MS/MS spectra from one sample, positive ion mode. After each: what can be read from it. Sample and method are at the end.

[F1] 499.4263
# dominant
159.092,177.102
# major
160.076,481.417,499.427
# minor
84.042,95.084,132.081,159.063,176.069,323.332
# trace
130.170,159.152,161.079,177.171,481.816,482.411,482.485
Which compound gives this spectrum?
Peaks explained: 177.102 C10H13N2O+, 159.092 C10H11N2+. C32H54N2O2, [M+H]+: N-behenoyl-5-hydroxytryptamide or an isomer (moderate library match). CCCCCCCCCCCCCCCCCCCCCC(=O)NCCc1c[nH]c2ccc(O)cc12 Chain isomers are possible. RT = 424 s

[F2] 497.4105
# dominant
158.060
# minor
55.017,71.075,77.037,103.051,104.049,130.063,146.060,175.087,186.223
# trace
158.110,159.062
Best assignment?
Peaks explained: 175.087 C10H11N2O+, 158.060 C10H8NO+, 146.060 C9H8NO+, 104.049 C7H6N+, 55.017 C3H3O+. The ion is C32H53N2O2+. (p = 0.94). RT = 426 s

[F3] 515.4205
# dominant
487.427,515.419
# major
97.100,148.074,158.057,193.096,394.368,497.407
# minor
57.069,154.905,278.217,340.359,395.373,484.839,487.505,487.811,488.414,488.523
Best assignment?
C32H55N2O3+; most likely C32H54N2O3 as [M+H]+. No structure assigned. (p = 0.94). RT = 414 s.
Possible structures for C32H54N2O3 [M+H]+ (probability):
CCCCCCCCCCCCCCCCCCCCCC(=O)NCCc1c[nH]c2ccc(O)c(O)c12 (in silico), p=15%
CCCCCCCCCCCCCCCCCCCCCC(=O)NCCc1c[nH]c2cc(O)c(O)cc12 (in silico), p=5%
something else, p=80%

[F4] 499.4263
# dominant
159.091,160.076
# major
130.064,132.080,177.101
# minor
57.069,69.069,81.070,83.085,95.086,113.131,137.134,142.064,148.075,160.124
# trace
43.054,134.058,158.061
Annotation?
The ion is C32H55N2O2+. Class: Indoles and derivatives. (p = 0.98). RT = 427 s

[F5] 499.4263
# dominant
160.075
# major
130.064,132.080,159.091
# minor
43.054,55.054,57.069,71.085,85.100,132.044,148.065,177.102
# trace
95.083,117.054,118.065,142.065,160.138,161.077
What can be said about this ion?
Assigned ions: 160.075 C10H10NO+, 159.091 C10H11N2+, 132.080 C9H10N+, 130.064 C9H8N+. The ion is C32H55N2O2+. (p = 0.98). RT = 424 s

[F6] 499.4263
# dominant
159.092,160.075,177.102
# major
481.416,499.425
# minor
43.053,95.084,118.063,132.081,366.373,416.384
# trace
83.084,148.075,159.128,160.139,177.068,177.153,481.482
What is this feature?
Fragments: 177.102 C10H13N2O+, 160.075 C10H10NO+. Tentative: N-behenoyl-5-hydroxytryptamide (C32H54N2O2, [M+H]+), CCCCCCCCCCCCCCCCCCCCCC(=O)NCCc1c[nH]c2ccc(O)cc12, or a close isomer. The spectrum does not place double bonds or branches. Class: Organoheterocyclic compounds > Indoles and derivatives. RT = 427 s

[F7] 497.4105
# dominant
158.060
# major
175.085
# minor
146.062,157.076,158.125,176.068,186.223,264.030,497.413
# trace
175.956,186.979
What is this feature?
The ion is C32H53N2O2+. (p = 0.98). RT = 423 s

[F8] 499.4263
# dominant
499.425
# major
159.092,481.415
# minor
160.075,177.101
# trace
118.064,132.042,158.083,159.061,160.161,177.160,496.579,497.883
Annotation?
[M+H]+ of C32H54N2O2. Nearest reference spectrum N-behenoyl-5-hydroxytryptamide, CCCCCCCCCCCCCCCCCCCCCC(=O)NCCc1c[nH]c2ccc(O)cc12; the fit is partial, so an isomer is as likely. Chain, branch and double-bond positions are not determined. Class: Organoheterocyclic compounds > Indoles and derivatives. RT = 429 s

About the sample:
Source: Thapsia garganica
Preparation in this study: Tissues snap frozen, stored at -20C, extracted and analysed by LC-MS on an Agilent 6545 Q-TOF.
Project: Thapsia Chemical Defense
